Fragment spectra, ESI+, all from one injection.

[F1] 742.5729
57.0706 (19) <C4H9+>
67.0548 (9) <C5H7+>
71.0861 (14) <C5H11+>
86.0968 (44) <C5H12N+>
95.0859 (9) <C7H11+>
124.9998 (20)
146.9817 (13) <C2H5NaO4P+>
184.0732 (100)
603.5341 (12)
683.4963 (10)
The ion is C40H82NNaO7P+. This ion alone may not settle the call. Eluted at 4.7 min.

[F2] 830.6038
60.0815 (6) <C3H10N+>
81.0704 (4) <C6H9+>
86.0969 (31) <C5H12N+>
124.9999 (21) <C2H6O4P+>
184.0733 (100) <C5H15NO4P+>
185.0770 (5)
Precursor ion composition C49H85NO7P+; no structure assigned. Eluted at 4.9 min.

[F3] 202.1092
93.0450 (20) <C5H5N2+ (C5H7N3 lost)>
95.0607 (14) <C5H7N2+ (C5H5N3 lost)>
120.0556 (37) <C6H6N3+ (C4H6N2 lost)>
122.0712 (12) <C6H8N3+ (C4H4N2 lost)>
134.0708 (20) <C7H8N3+ (C3H4N2 lost)>
161.0820 (100) <C8H9N4+ (C2H3N lost)>
162.0891 (14)
175.0977 (12) <C9H11N4+ (HCN lost)>
200.2368 (15)
202.1094 (46) <C10H12N5+ precursor>
The ion is C10H12N5+. Eluted at 4.9 min.

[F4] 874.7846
67.0548 (92) <C5H7+>
69.0705 (40) <C5H9+>
81.0704 (100) <C6H9+>
86.0969 (40) <C5H12N+>
95.0859 (83) <C7H11+>
184.0732 (94) <C9H12O4+•>
575.5026 (94)
576.5056 (51)
577.5167 (55)
601.5170 (50)
Level 4: C55H104NO6+. Eluted at 4.9 min.

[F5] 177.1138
88.0218 (29)
91.0545 (32) <C7H7+ (C2H6N4 lost)>
95.0607 (72) <C5H7N2+ (C4H6N2 lost)>
119.0493 (37)
134.0712 (43) <C7H8N3+ (C2H5N lost)>
135.0667 (30) <C6H7N4+ (C3H6 lost)>
136.0482 (68)
136.0869 (65) <C7H10N3+ (C2H3N lost)>
137.0821 (100) <C6H9N4+ (C3H4 lost)>
177.1135 (62) <C9H13N4+ precursor>
The ion is C9H13N4+. Eluted at 5.0 min.

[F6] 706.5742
57.0706 (89) <C4H9+>
71.0861 (52) <C5H11+>
85.1016 (30) <C6H13+>
86.0968 (36) <C5H12N+>
124.9999 (25) <C2H6O4P+>
184.0733 (100) <C5H15NO4P+>
327.0772 (47)
439.2022 (38)
495.2661 (32)
565.5544 (52)
The ion is C39H81NO7P+. Likely class: Glycerophospholipids. Eluted at 5.0 min.

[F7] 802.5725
60.0815 (5) <C3H10N+>
67.0549 (4) <C5H7+>
86.0968 (30) <C5H12N+>
120.9661 (8)
124.9999 (21) <C2H6O4P+>
164.0081 (7)
184.0732 (100) <C5H15NO4P+>
185.0770 (5)
Level 4: C47H81NO7P+. Eluted at 5.2 min.

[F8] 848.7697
67.0548 (54) <C5H7+>
69.0705 (24) <C5H9+>
71.0861 (36) <C5H11+>
81.0703 (62) <C6H9+>
86.0968 (41) <C5H12N+>
95.0858 (57) <C7H11+>
184.0731 (85) <C9H12O4+•>
551.5027 (45) <C35H67O4+>
575.5028 (100) <C37H67O4+>
576.5054 (36)
The ion is best explained as C53H102NO6+. Eluted at 5.2 min.

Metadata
Mass spectrometer: Q Exactive Plus
Run type: blank
Method: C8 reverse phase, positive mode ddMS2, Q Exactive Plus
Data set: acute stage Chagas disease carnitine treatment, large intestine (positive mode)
Tags: Chagas disease, Trypanosoma cruzi, carnitine, acute stage, benznidazole
